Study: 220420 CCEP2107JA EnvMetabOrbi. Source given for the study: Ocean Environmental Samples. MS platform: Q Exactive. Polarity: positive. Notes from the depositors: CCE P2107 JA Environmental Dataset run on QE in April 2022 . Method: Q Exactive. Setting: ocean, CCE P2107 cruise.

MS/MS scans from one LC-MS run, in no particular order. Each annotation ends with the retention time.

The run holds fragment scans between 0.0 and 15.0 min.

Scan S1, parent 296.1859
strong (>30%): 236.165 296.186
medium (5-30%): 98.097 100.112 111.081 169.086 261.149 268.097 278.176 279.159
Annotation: Ion formula C16H26NO4+; adduct and structure open. Observed at 7.0 min.
Assigned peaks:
  98.097 C6H12N+
  100.112 C6H14N+
  111.081 C7H11O+
  169.086 C9H13O3+
  236.165 C14H22NO2+ loss of C2H4O2
  261.149 C16H21O3+ loss of H2O + NH3
  278.176 C16H24NO3+ loss of H2O
  279.159 C16H23O4+ loss of NH3
  296.186 C16H26NO4+ precursor

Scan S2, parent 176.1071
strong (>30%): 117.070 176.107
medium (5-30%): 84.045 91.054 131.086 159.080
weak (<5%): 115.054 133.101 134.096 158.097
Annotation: Ion C11H14NO+, likely [M+H]+ of C11H13NO; structure open. Observed at 6.2 min.
Structure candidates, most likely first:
  O=C1CCC(Cc2ccccc2)N1 as [M+H]+, p=0.10
  4-amino-5-phenylpentanoic acid, NC(CCC(=O)O)Cc1ccccc1 as [M+H-H2O]+, p=0.03
  something else, p=0.87
Assigned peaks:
  84.045 C4H6NO+ loss of C7H8
  91.054 C7H7+ loss of C4H7NO
  117.070 C9H9+ loss of C2H5NO
  134.096 C9H12N+ loss of C2H2O
  159.080 C11H11O+ loss of NH3
  176.107 C11H14NO+ precursor

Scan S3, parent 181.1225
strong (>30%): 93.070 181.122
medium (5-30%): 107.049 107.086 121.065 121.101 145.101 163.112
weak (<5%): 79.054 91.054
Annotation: Ion formula C11H17O2+; adduct and structure open. Observed at 5.8 min.
Assigned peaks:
  79.054 C6H7+
  91.054 C7H7+ loss of C4H10O2
  93.070 C7H9+ loss of C4H8O2
  107.049 C7H7O+ loss of C4H10O
  107.086 C8H11+ loss of C3H6O2
  121.065 C8H9O+ loss of C3H8O
  163.112 C11H15O+ loss of H2O
  181.122 C11H17O2+ precursor

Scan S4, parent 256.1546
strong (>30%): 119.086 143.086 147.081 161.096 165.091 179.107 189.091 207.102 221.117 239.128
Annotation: Ion C13H22NO4+, likely [M+NH4]+ of C13H18O4; structure open. Observed at 5.6 min.
Structure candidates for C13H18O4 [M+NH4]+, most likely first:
  methyl 2-[3-oxo-2-[(E)-4-oxopent-2-enyl]cyclopentyl]acetate, COC(=O)CC1CCC(=O)C1CC=CC(C)=O, p=0.18
  something else, p=0.82
Assigned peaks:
  119.086 C9H11+
  143.086 C11H11+
  147.081 C10H11O+
  161.096 C11H13O+ loss of C2H9NO3
  165.091 C10H13O2+ loss of C3H9NO2
  179.107 C11H15O2+ loss of C2H7NO2
  189.091 C12H13O2+ loss of CH9NO2
  207.102 C12H15O3+ loss of CH7NO
  221.117 C13H17O3+ loss of H2O + NH3
  239.128 C13H19O4+ loss of NH3

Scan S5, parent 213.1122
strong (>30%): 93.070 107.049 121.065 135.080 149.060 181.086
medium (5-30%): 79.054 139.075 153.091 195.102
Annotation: Ion C11H17O4+, likely [M+H]+ of C11H16O4; structure open. Observed at 5.7 min.
Assigned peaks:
  79.054 C6H7+
  93.070 C7H9+
  107.049 C7H7O+
  121.065 C8H9O+ loss of C3H8O3
  135.080 C9H11O+ loss of C2H6O3
  139.075 C8H11O2+ loss of C3H6O2
  149.060 C9H9O2+ loss of C2H8O2
  153.091 C9H13O2+ loss of C2H4O2
  181.086 C10H13O3+ loss of CH4O
  195.102 C11H15O3+ loss of H2O

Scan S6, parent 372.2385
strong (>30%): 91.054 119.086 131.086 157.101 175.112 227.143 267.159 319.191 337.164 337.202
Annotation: Ion C19H34NO6+, likely [M+NH4]+ of C19H30O6; structure open. Observed at 7.1 min.
Assigned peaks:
  91.054 C7H7+
  119.086 C9H11+
  157.101 C12H13+
  175.112 C12H15O+
  227.143 C16H19O+
  267.159 C15H23O4+
  319.191 C19H27O4+ loss of 2 H2O + NH3
  337.202 C19H29O5+ loss of H2O + NH3

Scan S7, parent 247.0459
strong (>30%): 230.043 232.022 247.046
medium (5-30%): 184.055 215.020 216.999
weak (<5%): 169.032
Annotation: Ion C10H15O3S2+, likely [M+H]+ of C10H14O3S2; structure open. Class: Benzene and substituted derivatives. Observed at 6.4 min.
Structure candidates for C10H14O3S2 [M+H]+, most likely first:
  COc1cc([S+](C)[O-])c(OC)cc1SC (in silico), p=0.22
  something else, p=0.78
Assigned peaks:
  169.032 C8H9O2S+ loss of C2H6OS
  184.055 C9H12O2S+•
  215.020 C9H11O2S2+ loss of CH4O
  216.999 C8H9O3S2+ loss of C2H6
  230.043 C10H14O2S2+•
  232.022 C9H12O3S2+•
  247.046 C10H15O3S2+ precursor

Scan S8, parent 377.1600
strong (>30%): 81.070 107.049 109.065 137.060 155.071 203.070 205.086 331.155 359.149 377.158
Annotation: Ion formula C20H25O7+; adduct and structure open. Observed at 7.2 min.
Assigned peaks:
  81.070 C6H9+
  107.049 C7H7O+
  109.065 C7H9O+
  137.060 C8H9O2+
  155.071 C8H11O3+
  203.070 C12H11O3+
  205.086 C12H13O3+
  331.155 C19H23O5+ loss of CH2O2
  359.149 C20H23O6+ loss of H2O
  377.158 C20H25O7+ precursor

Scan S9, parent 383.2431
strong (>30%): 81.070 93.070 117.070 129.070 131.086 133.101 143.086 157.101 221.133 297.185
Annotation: Ion C21H35O6+, likely [M+H]+ of C21H34O6; structure open. Observed at 6.4 min.
Structure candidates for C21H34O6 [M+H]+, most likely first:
  COC(=O)CCCC=CCC1C(O)CC(O)C1C=CC(O)CCCC(C)=O, p=0.10
  something else, p=0.90
Assigned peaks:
  81.070 C6H9+
  93.070 C7H9+
  117.070 C9H9+
  129.070 C10H9+
  143.086 C11H11+
  157.101 C12H13+
  297.185 C20H25O2+ loss of CH10O4

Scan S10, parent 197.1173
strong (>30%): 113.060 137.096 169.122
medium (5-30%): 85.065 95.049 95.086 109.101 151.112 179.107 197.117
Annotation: Level 3: related to the [M+H]+ ion of a known compound, C=CCc1cc(OC)c(O)cc1C, with +H2O (+18.0106 Da). 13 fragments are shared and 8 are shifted. That gives C11H17O3+. Suggests water added: a hydrated form, or a less dehydrated ion of the same compound. Treat the relationship as a lead only. Observed at 5.5 min.
Assigned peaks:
  95.049 C6H7O+
  95.086 C7H11+
  109.101 C8H13+ loss of C3H4O3
  113.060 C6H9O2+ loss of C5H8O
  137.096 C9H13O+ loss of C2H4O2
  151.112 C10H15O+ loss of CH2O2
  169.122 C10H17O2+ loss of CO
  179.107 C11H15O2+ loss of H2O
  197.117 C11H17O3+ precursor

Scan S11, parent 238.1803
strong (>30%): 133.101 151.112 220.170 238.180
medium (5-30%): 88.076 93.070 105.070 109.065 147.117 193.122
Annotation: Ion C14H24NO2+, likely [M+H]+ of C14H23NO2; structure open. Observed at 7.0 min.
Assigned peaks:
  88.076 C4H10NO+
  93.070 C7H9+
  105.070 C8H9+
  109.065 C7H9O+
  147.117 C11H15+ loss of C3H9NO2
  151.112 C10H15O+ loss of C4H9NO
  193.122 C12H17O2+ loss of C2H7N
  220.170 C14H22NO+ loss of H2O
  238.180 C14H24NO2+ precursor

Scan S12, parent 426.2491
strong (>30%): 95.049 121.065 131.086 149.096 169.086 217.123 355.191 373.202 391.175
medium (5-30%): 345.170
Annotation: Ion C22H36NO7+, likely [M+NH4]+ of C22H32O7; structure open. Observed at 6.7 min.
Assigned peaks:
  95.049 C6H7O+
  121.065 C8H9O+
  169.086 C9H13O3+
  217.123 C14H17O2+
  345.170 C20H25O5+ loss of C2H11NO2
  355.191 C22H27O4+ loss of H9NO3
  373.202 C22H29O5+ loss of 2 H2O + NH3

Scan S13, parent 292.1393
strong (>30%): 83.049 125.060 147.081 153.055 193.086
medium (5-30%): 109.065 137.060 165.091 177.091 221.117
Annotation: Ion C12H22NO7+, likely [M+NH4]+ of C12H18O7; structure open. Observed at 6.9 min.
Assigned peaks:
  83.049 C5H7O+
  109.065 C7H9O+
  125.060 C7H9O2+
  137.060 C8H9O2+
  147.081 C10H11O+
  153.055 C8H9O3+
  165.091 C10H13O2+
  177.091 C11H13O2+
  193.086 C11H13O3+ loss of CH9NO4

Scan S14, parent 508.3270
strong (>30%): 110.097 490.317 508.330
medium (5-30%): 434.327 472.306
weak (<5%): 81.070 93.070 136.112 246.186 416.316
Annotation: Ion formula C28H46NO7+; adduct and structure open. Observed at 5.9 min.
Assigned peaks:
  81.070 C6H9+
  93.070 C7H9+
  110.097 C7H12N+
  136.112 C9H14N+
  246.186 C16H24NO+
  416.316 C26H42NO3+ loss of C2H4O4
  434.327 C26H44NO4+ loss of C2H2O3
  472.306 C28H42NO5+ loss of 2 H2O
  490.317 C28H44NO6+ loss of H2O
  508.330 C28H46NO7+ precursor

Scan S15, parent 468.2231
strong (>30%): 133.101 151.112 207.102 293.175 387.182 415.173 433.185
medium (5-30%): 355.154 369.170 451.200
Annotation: Ion C23H34NO9+, likely [M+NH4]+ of C23H30O9; structure open. Observed at 6.3 min.
Assigned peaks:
  151.112 C10H15O+
  207.102 C12H15O3+
  293.175 C17H25O4+
  355.154 C21H23O5+
  369.170 C22H25O5+ loss of CH9NO4
  433.185 C23H29O8+ loss of H2O + NH3

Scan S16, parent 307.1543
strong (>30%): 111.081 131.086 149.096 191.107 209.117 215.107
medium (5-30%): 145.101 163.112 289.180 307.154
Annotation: Ion C17H23O5+, likely [M+H]+ of C17H22O5; structure open. Observed at 7.5 min.
Assigned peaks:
  111.081 C7H11O+
  163.112 C11H15O+
  191.107 C12H15O2+
  209.117 C12H17O3+ loss of C5H6O2
  215.107 C14H15O2+ loss of C3H8O3
  307.154 C17H23O5+ precursor

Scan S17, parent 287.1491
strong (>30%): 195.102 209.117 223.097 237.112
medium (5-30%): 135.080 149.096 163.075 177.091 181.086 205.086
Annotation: Ion C14H23O6+, likely [M+H]+ of C14H22O6; structure open. Observed at 6.8 min.
Assigned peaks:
  135.080 C9H11O+
  177.091 C11H13O2+
  181.086 C10H13O3+
  195.102 C11H15O3+ loss of C3H8O3
  205.086 C12H13O3+ loss of C2H10O3
  209.117 C12H17O3+ loss of C2H6O3
  223.097 C12H15O4+ loss of C2H8O2
  237.112 C13H17O4+ loss of CH6O2

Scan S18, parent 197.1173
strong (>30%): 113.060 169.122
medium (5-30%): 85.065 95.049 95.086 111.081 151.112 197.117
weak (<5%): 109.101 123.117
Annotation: Ion formula C11H17O3+; adduct and structure open. Observed at 7.3 min.
Assigned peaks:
  85.065 C5H9O+
  95.049 C6H7O+
  95.086 C7H11+
  109.101 C8H13+ loss of C3H4O3
  111.081 C7H11O+ loss of C4H6O2
  113.060 C6H9O2+ loss of C5H8O
  123.117 C9H15+ loss of C2H2O3
  151.112 C10H15O+ loss of CH2O2
  169.122 C10H17O2+ loss of CO
  197.117 C11H17O3+ precursor

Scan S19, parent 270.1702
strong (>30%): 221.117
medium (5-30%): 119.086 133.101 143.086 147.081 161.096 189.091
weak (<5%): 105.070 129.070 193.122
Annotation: Ion formula C14H24NO4+; adduct and structure open. Observed at 7.4 min.
Assigned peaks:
  105.070 C8H9+
  119.086 C9H11+
  143.086 C11H11+
  147.081 C10H11O+
  161.096 C11H13O+
  189.091 C12H13O2+ loss of C2H11NO2
  193.122 C12H17O2+ loss of C2H7NO2
  221.117 C13H17O3+ loss of CH7NO

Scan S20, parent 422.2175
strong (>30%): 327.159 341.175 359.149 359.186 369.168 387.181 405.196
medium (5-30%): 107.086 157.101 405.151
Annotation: Ion C22H32NO7+, likely [M+NH4]+ of C22H28O7; structure open. Observed at 7.2 min.
Assigned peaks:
  107.086 C8H11+
  157.101 C12H13+
  327.159 C20H23O4+ loss of C2H9NO3
  341.175 C21H25O4+ loss of CH7NO3
  359.149 C20H23O6+ loss of C2H9NO
  359.186 C21H27O5+ loss of CH5NO2
  387.181 C22H27O6+ loss of H2O + NH3

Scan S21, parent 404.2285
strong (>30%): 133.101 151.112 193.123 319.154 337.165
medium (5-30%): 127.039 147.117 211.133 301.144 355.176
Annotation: Ion C19H34NO8+, likely [M+NH4]+ of C19H30O8; structure open. Class: Fatty Acyls. Observed at 6.2 min.
Structure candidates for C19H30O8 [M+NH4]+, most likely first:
  CCC=CCC1C(=O)CCC1CC(=O)OCC1OC(OC)C(O)C(O)C1O (in silico), p=0.16
  something else, p=0.84
Assigned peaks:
  127.039 C6H7O3+
  147.117 C11H15+
  151.112 C10H15O+
  193.123 C12H17O2+
  211.133 C12H19O3+
  301.144 C18H21O4+
  319.154 C18H23O5+ loss of CH11NO3
  337.165 C18H25O6+ loss of CH9NO2
  355.176 C18H27O7+ loss of CH7NO

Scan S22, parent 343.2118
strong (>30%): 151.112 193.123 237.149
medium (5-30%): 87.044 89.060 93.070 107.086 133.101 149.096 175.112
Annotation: Ion C18H31O6+, likely [M+H]+ of C18H30O6; structure open. Observed at 7.4 min.
Structure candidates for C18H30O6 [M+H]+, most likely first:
  CCC=CCC1C(=O)CCC1CC(=O)OCCOCCOCCO (in silico), p=0.10
  something else, p=0.90
Assigned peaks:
  87.044 C4H7O2+
  89.060 C4H9O2+
  93.070 C7H9+
  107.086 C8H11+
  151.112 C10H15O+
  175.112 C12H15O+
  193.123 C12H17O2+
  237.149 C14H21O3+

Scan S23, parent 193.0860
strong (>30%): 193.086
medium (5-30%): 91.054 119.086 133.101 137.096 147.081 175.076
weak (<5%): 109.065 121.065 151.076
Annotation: Ion C11H13O3+, likely [M+H]+ of C11H12O3; structure open. Observed at 7.5 min.
Assigned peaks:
  91.054 C7H7+
  109.065 C7H9O+ loss of C4H4O2
  119.086 C9H11+ loss of C2H2O3
  121.065 C8H9O+ loss of C3H4O2
  137.096 C9H13O+ loss of C2O2
  147.081 C10H11O+ loss of CH2O2
  151.076 C9H11O2+ loss of C2H2O
  175.076 C11H11O2+ loss of H2O
  193.086 C11H13O3+ precursor

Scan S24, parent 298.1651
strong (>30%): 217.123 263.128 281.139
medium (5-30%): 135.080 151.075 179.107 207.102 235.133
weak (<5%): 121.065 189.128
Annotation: Ion C15H24NO5+, likely [M+NH4]+ of C15H20O5; structure open. Observed at 6.2 min.
Assigned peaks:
  135.080 C9H11O+
  151.075 C9H11O2+
  179.107 C11H15O2+
  189.128 C13H17O+
  207.102 C12H15O3+ loss of C3H9NO2
  217.123 C14H17O2+ loss of CH7NO3
  235.133 C14H19O3+ loss of CH5NO2
  263.128 C15H19O4+ loss of H2O + NH3
  281.139 C15H21O5+ loss of NH3

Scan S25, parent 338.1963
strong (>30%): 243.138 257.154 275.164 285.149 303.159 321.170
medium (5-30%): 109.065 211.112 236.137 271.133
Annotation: Ion C18H28NO5+, likely [M+NH4]+ of C18H24O5; structure open. Observed at 7.3 min.
Assigned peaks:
  109.065 C7H9O+
  211.112 C15H15O+
  243.138 C16H19O2+ loss of C2H9NO3
  257.154 C17H21O2+ loss of CH7NO3
  271.133 C17H19O3+ loss of CH9NO2
  275.164 C17H23O3+ loss of CH5NO2
  285.149 C18H21O3+ loss of 2 H2O + NH3
  303.159 C18H23O4+ loss of H2O + NH3
  321.170 C18H25O5+ loss of NH3

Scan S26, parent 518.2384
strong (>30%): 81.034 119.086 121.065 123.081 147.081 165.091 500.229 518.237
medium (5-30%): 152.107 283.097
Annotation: Ion formula C27H36NO9+; adduct and structure open. Observed at 6.7 min.
Assigned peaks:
  81.034 C5H5O+
  119.086 C9H11+
  121.065 C8H9O+
  123.081 C8H11O+
  147.081 C10H11O+
  152.107 C9H14NO+
  165.091 C10H13O2+
  283.097 C17H15O4+
  500.229 C27H34NO8+ loss of H2O
  518.237 C27H36NO9+ precursor

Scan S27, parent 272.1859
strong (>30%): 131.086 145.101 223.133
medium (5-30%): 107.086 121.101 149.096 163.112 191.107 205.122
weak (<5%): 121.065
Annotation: Ion formula C14H26NO4+; adduct and structure open. Observed at 7.3 min.
Assigned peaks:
  107.086 C8H11+
  121.065 C8H9O+
  163.112 C11H15O+
  191.107 C12H15O2+ loss of C2H11NO2
  205.122 C13H17O2+ loss of CH9NO2
  223.133 C13H19O3+ loss of CH7NO

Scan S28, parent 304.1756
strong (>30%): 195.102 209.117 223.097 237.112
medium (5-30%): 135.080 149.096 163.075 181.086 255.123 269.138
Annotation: Ion formula C14H26NO6+; adduct and structure open. Observed at 6.8 min.
Assigned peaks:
  135.080 C9H11O+
  163.075 C10H11O2+
  195.102 C11H15O3+
  209.117 C12H17O3+ loss of C2H9NO3
  223.097 C12H15O4+ loss of C2H11NO2
  237.112 C13H17O4+ loss of CH9NO2
  255.123 C13H19O5+ loss of CH7NO
  269.138 C14H21O5+ loss of H2O + NH3

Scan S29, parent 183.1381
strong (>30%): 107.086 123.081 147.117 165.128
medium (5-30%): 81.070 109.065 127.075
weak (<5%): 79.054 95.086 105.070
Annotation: Ion C11H19O2+, likely [M+H]+ of C11H18O2; structure open. Observed at 5.4 min.
Assigned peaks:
  81.070 C6H9+
  95.086 C7H11+ loss of C4H8O2
  105.070 C8H9+ loss of C3H10O2
  107.086 C8H11+ loss of C3H8O2
  109.065 C7H9O+ loss of C4H10O
  123.081 C8H11O+ loss of C3H8O
  127.075 C7H11O2+ loss of C4H8
  147.117 C11H15+ loss of 2 H2O
  165.128 C11H17O+ loss of H2O

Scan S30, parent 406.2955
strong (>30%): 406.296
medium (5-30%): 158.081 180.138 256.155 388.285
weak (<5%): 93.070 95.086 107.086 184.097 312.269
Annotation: Ion formula C24H40NO4+; adduct and structure open. Observed at 6.7 min.
Assigned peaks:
  93.070 C7H9+
  95.086 C7H11+
  107.086 C8H11+
  158.081 C7H12NO3+
  180.138 C11H18NO+
  184.097 C9H14NO3+
  256.155 C13H22NO4+
  312.269 C22H34N+ loss of C2H6O4
  388.285 C24H38NO3+ loss of H2O
  406.296 C24H40NO4+ precursor

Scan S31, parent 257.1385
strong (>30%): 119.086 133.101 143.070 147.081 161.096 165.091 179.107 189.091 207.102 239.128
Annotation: Ion C13H21O5+, likely [M+H]+ of C13H20O5; structure open. Observed at 5.7 min.
Assigned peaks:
  119.086 C9H11+
  143.070 C7H11O3+
  147.081 C10H11O+
  161.096 C11H13O+ loss of C2H8O4
  165.091 C10H13O2+ loss of C3H8O3
  179.107 C11H15O2+ loss of C2H6O3
  189.091 C12H13O2+ loss of CH8O3
  207.102 C12H15O3+ loss of CH6O2
  239.128 C13H19O4+ loss of H2O

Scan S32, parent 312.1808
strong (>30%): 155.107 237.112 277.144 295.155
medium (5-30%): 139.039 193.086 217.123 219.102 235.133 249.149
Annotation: Ion C16H26NO5+, likely [M+NH4]+ of C16H22O5; structure open. Observed at 7.4 min.
Assigned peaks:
  139.039 C7H7O3+
  155.107 C9H15O2+
  193.086 C11H13O3+
  217.123 C14H17O2+ loss of C2H9NO3
  219.102 C13H15O3+ loss of C3H11NO2
  235.133 C14H19O3+ loss of C2H7NO2
  237.112 C13H17O4+ loss of C3H9NO
  249.149 C15H21O3+ loss of CH5NO2
  277.144 C16H21O4+ loss of H2O + NH3
  295.155 C16H23O5+ loss of NH3

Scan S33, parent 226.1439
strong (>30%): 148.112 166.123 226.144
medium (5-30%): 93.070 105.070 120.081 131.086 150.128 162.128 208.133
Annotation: Ion C12H20NO3+, likely [M+H]+ of C12H19NO3; structure open. Observed at 6.2 min.
Assigned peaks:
  93.070 C7H9+
  105.070 C8H9+
  120.081 C8H10N+
  148.112 C10H14N+ loss of C2H6O3
  150.128 C10H16N+ loss of C2H4O3
  162.128 C11H16N+ loss of CH2O2 + H2O
  166.123 C10H16NO+ loss of C2H4O2
  208.133 C12H18NO2+ loss of H2O
  226.144 C12H20NO3+ precursor
